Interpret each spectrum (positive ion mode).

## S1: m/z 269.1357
269.1362 100 C12H22NaO5+ precursor
251.1252 5 C12H20NaO4+ (loss of H2O)
233.1167 4
211.0941 5 C9H16NaO4+ (loss of C3H6O)
201.0497 10
181.0835 34 C8H14NaO3+ (loss of C4H8O2)
123.0804 5
123.0417 17 C5H8NaO2+ (loss of C7H14O3)
115.0755 8 C6H11O2+ (loss of C6H11NaO3)
97.0652 6 C6H9O+ (loss of C6H13NaO4)
Which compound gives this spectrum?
C12H22NaO5+; most likely C12H22O5 as [M+Na]+. No structure assigned. Observed at 3.9 min.

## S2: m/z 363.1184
345.1079 74 C17H17N2O6+ (loss of H2O)
327.0974 100 C17H15N2O5+ (loss of 2 H2O)
309.0864 5
299.1022 12
285.0868 17 C15H13N2O4+ (loss of C2H6O3)
283.1077 16 C16H15N2O3+ (loss of CH4O4)
281.0921 4
268.0840 8
255.1127 7 C15H15N2O2+ (loss of C2H4O5)
241.0971 4 C14H13N2O2+ (loss of C3H6O5)
What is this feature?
C17H19N2O7+; most likely C17H18N2O7 as [M+H]+. No structure assigned. Observed at 4.1 min.

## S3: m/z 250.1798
250.1800 100 C15H24NO2+ precursor
245.0335 1
232.0966 2
227.0223 5
209.0130 2
204.1022 1
201.0433 1
183.0335 1
158.1176 25 C8H16NO2+ (loss of C7H8)
91.0547 54 C7H7+ (loss of C8H17NO2)
What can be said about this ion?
C15H24NO2+; most likely C15H24NO2 as [M]+. No structure assigned. Observed at 3.6 min.
Chance of each structure: C[N+](C)(CCCCCC(=O)O)Cc1ccccc1 as [M]+ (in silico), p=0.21; 8-(benzylamino)octanoic acid, O=C(O)CCCCCCCNCc1ccccc1 as [M+H]+, p=0.03; something else, p=0.76

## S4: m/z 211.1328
211.1315 17 C12H19O3+ precursor
193.1222 22 C12H17O2+ (loss of H2O)
175.1117 13 C12H15O+ (loss of 2 H2O)
151.1118 100 C10H15O+ (loss of C2H4O2)
147.1168 35 C11H15+ (loss of CH2O2 + H2O)
123.1170 20 C9H15+ (loss of C3H4O3)
123.0806 17
119.0857 18 C9H11+ (loss of C3H8O3)
109.1014 12 C8H13+ (loss of C4H6O3)
107.0859 17 C8H11+ (loss of C4H8O3)
Identity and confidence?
Composition C12H19O3+; not identified further. Observed at 4.5 min.

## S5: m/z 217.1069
217.1068 73 C10H17O5+ precursor
199.0963 9 C10H15O4+ (loss of H2O)
198.9501 14
173.0808 93 C8H13O4+ (loss of C2H4O)
155.0702 100 C8H11O3+ (loss of C2H6O2)
129.0547 24 C6H9O3+ (loss of C4H8O2)
111.0443 57 C6H7O2+ (loss of C4H10O3)
101.0601 14 C5H9O2+ (loss of C5H8O3)
89.0602 8 C4H9O2+ (loss of C6H8O3)
83.0497 17 C5H7O+ (loss of C5H10O4)
Which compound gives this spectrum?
Composition C10H17O5+; not identified further. Observed at 4.4 min.

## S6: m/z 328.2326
311.2059 31
209.1378 5
195.1220 6
191.1276 8
177.1121 10 C8H17O4+ (loss of C6H17NO3)
147.1015 19 C7H15O3+ (loss of C7H19NO4)
133.0860 58 C6H13O3+ (loss of C8H21NO4)
103.0757 16 C5H11O2+
89.0602 100 C4H9O2+
87.0445 6 C4H7O2+
Best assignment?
C14H34NO7+; most likely C14H30O7 as [M+NH4]+. No structure assigned. Observed at 3.9 min.
Chance of each structure for C14H30O7 [M+NH4]+: OCCCOCCOCCOCCOCCOCCCO, p=0.10; OCCCOCCCOCCOCCOCCOCCO (in silico), p=0.05; CC(O)COC(C)COCCOCCOCCOCCO (in silico), p=0.04; something else, p=0.81

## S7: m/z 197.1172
179.1066 16 C11H15O2+ (loss of H2O)
141.0546 18 C7H9O3+ (loss of C4H8)
139.0754 80 C8H11O2+ (loss of C3H6O)
137.0961 41
123.0807 48
111.0808 40 C7H11O+ (loss of C4H6O2)
109.1015 100 C8H13+ (loss of C3H4O3)
97.0653 65 C6H9O+ (loss of C5H8O2)
95.0860 36 C7H11+ (loss of C4H6O3)
95.0496 19 C6H7O+ (loss of C5H10O2)
Annotation?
Composition C11H17O3+; not identified further. Observed at 3.5 min.

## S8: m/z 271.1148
271.1160 100 C11H20NaO6+ precursor
236.0999 27
213.1600 29
197.0786 39 C8H14NaO4+ (loss of C3H6O2)
153.0909 28 C9H13O2+ (loss of C2H7NaO4)
139.0736 46 C6H12NaO2+ (loss of C5H8O4)
123.0806 54
121.1014 28
115.0758 42 C6H11O2+ (loss of C5H9NaO4)
97.0653 32 C6H9O+ (loss of C5H11NaO5)
Which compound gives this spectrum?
Composition C11H20NaO6+; not identified further. Another ion of the same compound would help confirm this. Observed at 4.3 min.

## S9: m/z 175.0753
175.0753 99 C11H11O2+ precursor
157.0650 8 C11H9O+ (loss of H2O)
147.0804 100 C10H11O+ (loss of CO)
130.0463 8
129.0700 31 C10H9+ (loss of CH2O2)
119.0858 41 C9H11+ (loss of C2O2)
105.0702 9 C8H9+ (loss of C3H2O2)
91.0547 41 C7H7+ (loss of C4H4O2)
81.0341 38 C5H5O+ (loss of C6H6O)
79.0547 5 C6H7+ (loss of C5H4O2)
What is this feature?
Composition C11H11O2+; not identified further. Observed at 3.9 min.

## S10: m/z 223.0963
223.0950 14 C12H15O4+ precursor
205.0858 46 C12H13O3+ (loss of H2O)
187.0752 26 C12H11O2+ (loss of 2 H2O)
177.0909 100 C11H13O2+ (loss of CH2O2)
163.0752 29 C10H11O2+ (loss of C2H4O2)
159.0804 76 C11H11O+ (loss of CH2O2 + H2O)
145.0647 13 C10H9O+ (loss of C2H6O3)
131.0856 33 C10H11+ (loss of C2H4O4)
119.0857 15 C9H11+ (loss of C3H4O4)
117.0701 53 C9H9+ (loss of C3H6O4)
What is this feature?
Composition C12H15O4+; not identified further. Observed at 3.8 min.

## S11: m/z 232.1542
197.1172 26 C11H17O3+ (loss of H2O + NH3)
169.1223 5 C10H17O2+ (loss of CH5NO2)
139.0753 100 C8H11O2+ (loss of C3H11NO2)
137.0961 22
123.0806 17
111.0807 24 C7H11O+ (loss of C4H11NO3)
109.1015 50 C8H13+ (loss of C3H9NO4)
99.0445 5 C5H7O2+ (loss of C6H15NO2)
97.0652 29 C6H9O+ (loss of C5H13NO3)
95.0860 11 C7H11+ (loss of C4H11NO4)
Best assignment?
Composition C11H22NO4+; not identified further. Observed at 3.4 min.

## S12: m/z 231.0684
231.0684 100 C10H15O4S+ precursor
216.0449 26 C9H12O4S+•
214.0657 47 C10H14O3S+•
201.0581 3 C9H13O3S+ (loss of CH2O)
199.0423 6 C9H11O3S+ (loss of CH4O)
186.0345 4
168.0781 16 C9H12O3+•
147.0804 3 C10H11O+ (loss of H4O3S)
139.0754 3 C8H11O2+ (loss of C2H4O2S)
115.0755 4 C6H11O2+ (loss of C4H4O2S)
What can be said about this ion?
C10H15O4S+; most likely C10H14O4S as [M+H]+. No structure assigned. Observed at 3.9 min.
Chance of each structure for C10H14O4S [M+H]+: 1,2,3-trimethoxy-5-methylsulfinylbenzene, COc1cc(S(C)=O)cc(OC)c1OC, p=0.14; COc1cc(OC)c([S+](C)[O-])cc1OC (in silico), p=0.09; COc1cc([S+](C)[O-])c(C)c(O)c1OC (in silico), p=0.03; something else, p=0.74

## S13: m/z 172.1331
155.1066 19 C9H15O2+ (loss of NH3)
137.0961 7
119.0857 8 C9H11+ (loss of 2 H2O + NH3)
112.0840 4
111.0807 5 C7H11O+ (loss of C2H7NO)
109.1015 100 C8H13+ (loss of CH5NO2)
95.0860 7 C7H11+ (loss of C2H7NO2)
91.0547 3
83.0861 5 C6H11+ (loss of C3H7NO2)
81.0705 6 C6H9+ (loss of C3H9NO2)
Annotation?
C9H18NO2+; most likely C9H14O2 as [M+NH4]+. No structure assigned. Observed at 4.2 min.

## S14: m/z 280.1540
280.1542 60 C15H22NO4+ precursor
221.0808 11 C12H13O4+ (loss of C3H9N)
144.1019 3
120.0116 1
91.0547 7 C7H7+ (loss of C8H15NO4)
85.0290 100 C4H5O2+ (loss of C11H17NO2)
83.0497 2
Annotation?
Composition C15H22NO4+; not identified further. Observed at 3.7 min.

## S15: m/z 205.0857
205.0857 39 C12H13O3+ precursor
187.0752 43 C12H11O2+ (loss of H2O)
177.0909 26 C11H13O2+ (loss of CO)
161.0596 24 C10H9O2+ (loss of C2H4O)
159.0803 100 C11H11O+ (loss of CH2O2)
149.0960 13 C10H13O+ (loss of C2O2)
145.0647 25 C10H9O+ (loss of C2H4O2)
131.0856 41 C10H11+ (loss of C2H2O3)
117.0701 35 C9H9+ (loss of C3H4O3)
91.0547 13 C7H7+ (loss of C5H6O3)
Best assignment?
Composition C12H13O3+; not identified further. May be an in-source fragment of S10. Observed at 3.8 min.

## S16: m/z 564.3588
547.3330 7 C24H51O13+ (loss of NH3)
520.3439 2
283.1747 2
221.1385 3 C10H21O5+ from *CCOCCOCCOCCOCCO
177.1122 18 C8H17O4+ from *CCOCCOCCOCCO
175.0966 2 C8H15O4+
133.0860 66 C6H13O3+ from *CCOCCOCCO
131.0705 3 C6H11O3+
89.0602 100 C4H9O2+ from *CCOCCO
87.0446 12 C4H7O2+
Annotation?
dodecaethylene glycol, C24H50O13, [M+NH4]+, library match (level 2). SMILES C(COCCOCCOCCOCCOCCO)OCCOCCOCCOCCOCCOCCO. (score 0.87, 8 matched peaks). Observed at 4.4 min.

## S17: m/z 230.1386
153.0911 26 C9H13O2+ (loss of C2H7NO2)
135.0805 11 C9H11O+ (loss of C2H9NO3)
125.0962 48 C8H13O+ (loss of C3H7NO3)
123.0806 12
111.0807 100 C7H11O+ (loss of C4H9NO3)
109.0652 21 C7H9O+ (loss of C4H11NO3)
107.0859 22 C8H11+ (loss of C3H9NO4)
101.0602 19 C5H9O2+ (loss of C6H11NO2)
97.0652 25 C6H9O+ (loss of C5H11NO3)
93.0704 30 C7H9+ (loss of C4H11NO4)
Identity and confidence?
C11H20NO4+; most likely C11H16O4 as [M+NH4]+. No structure assigned. Observed at 3.5 min.

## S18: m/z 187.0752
187.0752 100 C12H11O2+ precursor
159.0804 90 C11H11O+ (loss of CO)
145.0647 29 C10H9O+ (loss of C2H2O)
141.0699 13 C11H9+ (loss of CH2O2)
131.0856 25 C10H11+ (loss of C2O2)
123.0806 12
117.0701 15 C9H9+ (loss of C3H2O2)
115.0545 9 C9H7+ (loss of C3H4O2)
109.0651 10
91.0547 11 C7H7+ (loss of C5H4O2)
Identity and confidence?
Composition C12H11O2+; not identified further. Possibly an in-source product of S15. Observed at 3.8 min.

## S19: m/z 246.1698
211.1328 99 C12H19O3+ (loss of H2O + NH3)
193.1223 40 C12H17O2+ (loss of 2 H2O + NH3)
175.1117 16 C12H15O+ (loss of H9NO3)
151.1117 71 C10H15O+ (loss of C2H9NO3)
147.1168 100 C11H15+ (loss of CH9NO4)
123.1170 9 C9H15+ (loss of C3H9NO4)
119.0857 23 C9H11+ (loss of C3H13NO4)
113.0600 20 C6H9O2+ (loss of C6H15NO2)
107.0859 8 C8H11+ (loss of C4H13NO4)
101.0601 71 C5H9O2+ (loss of C7H15NO2)
What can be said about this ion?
Composition C12H24NO4+; not identified further. Observed at 4.5 min.

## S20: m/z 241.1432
241.1421 23 C13H21O4+ precursor
223.1326 100 C13H19O3+ (loss of H2O)
205.1222 100 C13H17O2+ (loss of 2 H2O)
183.1015 24 C10H15O3+ (loss of C3H6O)
167.0702 88 C9H11O3+ (loss of C4H10O)
139.0753 30 C8H11O2+ (loss of C5H10O2)
125.0962 94 C8H13O+ (loss of C5H8O3)
121.1014 20
107.0858 59 C8H11+ (loss of C5H10O4)
99.0445 37 C5H7O2+ (loss of C8H14O2)
Best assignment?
C13H21O4+; most likely C13H20O4 as [M+H]+. No structure assigned. Observed at 4.6 min.

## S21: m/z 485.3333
485.3333 40 C24H45N4O6+ precursor
467.3228 27 C24H43N4O5+ (loss of H2O)
341.2434 15 C18H33N2O4+ (loss of C6H12N2O2)
340.2593 48 C18H34N3O3+ (loss of C6H11NO3)
244.2018 10 C12H26N3O2+
228.1594 30 C12H22NO3+
227.1753 46 C12H23N2O2+
209.1647 8 C12H21N2O+
131.1180 7 C6H15N2O+
114.0916 100 C6H12NO+
Annotation?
C24H45N4O6+; most likely C24H44N4O6 as [M+H]+. No structure assigned. Likely class: Carboxylic acids and derivatives. Observed at 4.2 min.

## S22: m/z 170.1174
170.1174 68 C9H16NO2+ precursor
142.1226 33 C8H16NO+ (loss of CO)
135.0804 45 C9H11O+ (loss of H2O + NH3)
125.0961 97 C8H13O+ (loss of CH3NO)
124.1121 52 C8H14N+ (loss of CH2O2)
107.0858 96 C8H11+ (loss of CH5NO2)
97.1015 100 C7H13+ (loss of C2H3NO2)
93.0703 20 C7H9+ (loss of C2H7NO2)
83.0860 56 C6H11+ (loss of C3H5NO2)
79.0548 46 C6H7+ (loss of C3H9NO2)
Identity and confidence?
Composition C9H16NO2+; not identified further. Observed at 3.9 min.

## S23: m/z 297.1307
297.1309 100 C13H22NaO6+ precursor
279.1195 6
250.9386 7
232.9281 12
223.0941 6 C10H16NaO4+ (loss of C3H6O2)
209.1150 7 C10H18NaO3+ (loss of C3H4O3)
204.9334 3
133.0860 14 C6H13O3+ (loss of C7H9NaO3)
125.0212 2 C4H6NaO3+ (loss of C9H16O3)
89.0603 26 C4H9O2+
What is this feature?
C13H22NaO6+; most likely C13H22O6 as [M+Na]+. No structure assigned. Observed at 3.4 min.

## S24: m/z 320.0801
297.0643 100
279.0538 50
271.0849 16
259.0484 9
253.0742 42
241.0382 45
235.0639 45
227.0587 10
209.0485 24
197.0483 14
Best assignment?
No annotation. Observed at 3.8 min.

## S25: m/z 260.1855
179.1082 51
169.0858 52
165.0913 39 C10H13O2+ (loss of C3H13NO2)
137.0961 71
123.0807 70
114.0917 100
109.1015 81 C8H13+ (loss of C5H13NO4)
109.0653 43 C7H9O+ (loss of C6H17NO3)
97.0653 61 C6H9O+ (loss of C7H17NO3)
95.0861 42 C7H11+ (loss of C6H15NO4)
What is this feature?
Composition C13H26NO4+; not identified further. Observed at 3.5 min.

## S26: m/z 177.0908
177.0907 79 C11H13O2+ precursor
159.0804 29 C11H11O+ (loss of H2O)
149.0961 17 C10H13O+ (loss of CO)
135.0804 7 C9H11O+ (loss of C2H2O)
131.0856 50 C10H11+ (loss of CH2O2)
128.9507 5
117.0701 100 C9H9+ (loss of C2H4O2)
107.0859 5 C8H11+ (loss of C3H2O2)
91.0547 11 C7H7+ (loss of C4H6O2)
79.0548 5 C6H7+ (loss of C5H6O2)
What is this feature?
Composition C11H13O2+; not identified further. Observed at 3.6 min.

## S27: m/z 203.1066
203.1043 36
185.0960 17 C13H13O+ (loss of H2O)
175.1115 7 C12H15O+ (loss of CO)
157.1012 100 C12H13+ (loss of CH2O2)
142.0777 10 C11H10+•
131.0856 8 C10H11+ (loss of C3H4O2)
129.0700 38 C10H9+ (loss of C3H6O2)
117.0701 6 C9H9+ (loss of C4H6O2)
111.0445 6 C6H7O2+ (loss of C7H8)
91.0547 11 C7H7+ (loss of C6H8O2)
What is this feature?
Composition C13H15O2+; not identified further. Observed at 4.3 min.

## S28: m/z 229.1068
211.0963 7 C11H15O4+ (loss of H2O)
193.0858 15 C11H13O3+ (loss of 2 H2O)
175.0753 70 C11H11O2+ (loss of 3 H2O)
165.0909 39 C10H13O2+ (loss of CH2O2 + H2O)
147.0804 100 C10H11O+ (loss of CH6O4)
129.0699 7 C10H9+ (loss of CH8O5)
123.0805 3
119.0857 19 C9H11+ (loss of C2H6O5)
105.0702 15 C8H9+ (loss of C3H8O5)
91.0547 8 C7H7+ (loss of C4H10O5)
What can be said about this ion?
C11H17O5+; most likely C11H16O5 as [M+H]+. No structure assigned. Observed at 4.0 min.

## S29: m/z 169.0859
169.0862 6 C9H13O3+ precursor
151.0753 8 C9H11O2+ (loss of H2O)
123.0806 34
111.0807 4 C7H11O+ (loss of C2H2O2)
111.0444 13 C6H7O2+ (loss of C3H6O)
109.1014 6
109.0651 100 C7H9O+ (loss of C2H4O2)
95.0860 5 C7H11+ (loss of C2H2O3)
81.0705 37 C6H9+ (loss of C3H4O3)
79.0548 8 C6H7+ (loss of C3H6O3)
Which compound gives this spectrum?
Composition C9H13O3+; not identified further. Observed at 4.1 min.

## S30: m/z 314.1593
314.1598 17 C15H24NO6+ precursor
149.0960 5 C10H13O+ (loss of C5H11NO5)
148.0603 100 C5H10NO4+ from *NC(CCC(=O)O)C(=O)O
130.0499 45 C5H8NO3+ (loss of C10H16O3)
121.1013 50
111.0807 10 C7H11O+
102.0553 17 C4H8NO2+
93.0703 66 C7H9+
84.0449 25 C4H6NO+
75.0447 14 C3H7O2+
What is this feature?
C15H23NO6, [M+H]+, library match (level 2). SMILES CC(=CCNC(CCC(=O)O)C(=O)O)CCC=C(C)C(=O)O. Observed at 3.6 min.

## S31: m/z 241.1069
223.0962 14 C12H15O4+ (loss of H2O)
205.0858 42 C12H13O3+ (loss of 2 H2O)
187.0753 27 C12H11O2+ (loss of 3 H2O)
177.0909 100 C11H13O2+ (loss of CH2O2 + H2O)
163.0752 17 C10H11O2+ (loss of C2H6O3)
161.0959 14 C11H13O+ (loss of CH4O4)
159.0804 53 C11H11O+ (loss of CH6O4)
149.0961 13 C10H13O+ (loss of C2H4O4)
131.0856 24 C10H11+ (loss of C2H6O5)
117.0701 33 C9H9+ (loss of C3H8O5)
Annotation?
C12H17O5+; most likely C12H16O5 as [M+H]+. No structure assigned. Observed at 3.9 min.

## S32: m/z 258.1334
241.1067 11 C12H17O5+ (loss of NH3)
223.0962 44 C12H15O4+ (loss of H2O + NH3)
205.0857 73 C12H13O3+ (loss of 2 H2O + NH3)
187.0751 35 C12H11O2+ (loss of H9NO3)
177.0908 100 C11H13O2+ (loss of CH7NO3)
163.0751 15 C10H11O2+ (loss of C2H9NO3)
161.0959 18 C11H13O+ (loss of CH7NO4)
159.0803 42 C11H11O+ (loss of CH9NO4)
131.0855 14 C10H11+ (loss of C2H9NO5)
117.0700 19 C9H9+ (loss of C3H11NO5)
What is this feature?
C12H20NO5+; most likely C12H16O5 as [M+NH4]+. No structure assigned. Observed at 3.7 min.

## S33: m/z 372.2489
372.2507 17 C18H34N3O5+ precursor
355.2257 5
354.2388 21 C18H32N3O4+ (loss of H2O)
244.2017 4 C12H26N3O2+ (loss of C6H8O3)
228.1592 37 C12H22NO3+ (loss of C6H12N2O2)
227.1753 71 C12H23N2O2+ (loss of C6H11NO3)
131.1179 6 C6H15N2O+
114.0916 100 C6H12NO+
103.0393 10 C4H7O3+
89.0603 5
What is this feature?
Ion formula probably C18H34N3O5+. Observed at 3.7 min.

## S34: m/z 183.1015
183.1012 7 C10H15O3+ precursor
165.0910 8 C10H13O2+ (loss of H2O)
141.9586 4
137.0961 14
131.9743 6
123.0806 100
121.1014 5
119.0857 11 C9H11+ (loss of CH2O2 + H2O)
113.9639 20
95.0860 33 C7H11+ (loss of C3H4O3)
Annotation?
Composition C10H15O3+; not identified further. Observed at 3.5 min.

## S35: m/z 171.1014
153.0909 21 C9H13O2+ (loss of H2O)
126.0996 17
125.0962 78 C8H13O+ (loss of CH2O2)
111.0807 100 C7H11O+ (loss of C2H4O2)
108.0892 17
107.0859 36 C8H11+ (loss of CH2O2 + H2O)
98.1049 14
93.0703 32 C7H9+ (loss of C2H6O3)
88.9531 9
83.0861 33 C6H11+ (loss of C3H4O3)
Best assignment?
C9H15O3+; most likely C9H14O3 as [M+H]+. No structure assigned. Observed at 4.0 min.

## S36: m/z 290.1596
273.1334 18 C13H21O6+ (loss of NH3)
255.1226 16 C13H19O5+ (loss of H2O + NH3)
237.1121 13 C13H17O4+ (loss of 2 H2O + NH3)
227.1277 27 C12H19O4+ (loss of CH5NO2)
169.0859 100 C9H13O3+ (loss of C4H11NO3)
167.1068 17 C10H15O2+ (loss of C3H9NO4)
127.0754 24 C7H11O2+ (loss of C6H13NO4)
123.0807 14
109.0652 17 C7H9O+ (loss of C6H15NO5)
101.0601 19 C5H9O2+ (loss of C8H15NO4)
What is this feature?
Composition C13H24NO6+; not identified further. Observed at 4.0 min.

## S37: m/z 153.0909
153.0910 17 C9H13O2+ precursor
135.0806 5 C9H11O+ (loss of H2O)
125.0963 7 C8H13O+ (loss of CO)
111.0808 100 C7H11O+ (loss of C2H2O)
111.0445 3
107.0860 10 C8H11+ (loss of CH2O2)
95.0497 10 C6H7O+ (loss of C3H6O)
93.0704 64 C7H9+ (loss of C2H4O2)
91.0548 7 C7H7+ (loss of C2H6O2)
79.0549 7 C6H7+ (loss of C3H6O2)
Annotation?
Composition C9H13O2+; not identified further. Possibly formed in the source. Observed at 4.1 min.

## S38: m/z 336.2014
225.0797 19
169.0859 28 C9H13O3+ (loss of C6H17NO4)
123.0806 88
115.0756 59 C6H11O2+
111.0444 19 C6H7O2+
109.0651 30 C7H9O+
101.0601 83 C5H9O2+
99.0444 29 C5H7O2+
97.0652 100 C6H9O+
95.0860 29 C7H11+
Annotation?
Composition C15H30NO7+; not identified further. Observed at 4.5 min.

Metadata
Source given for the study: environmental samples
Acquired on: Q Exactive
Method: positive mode
Data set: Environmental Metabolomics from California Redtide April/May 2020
Keywords: DOM, Environmental Metabolomics, Red Tide, Bloom
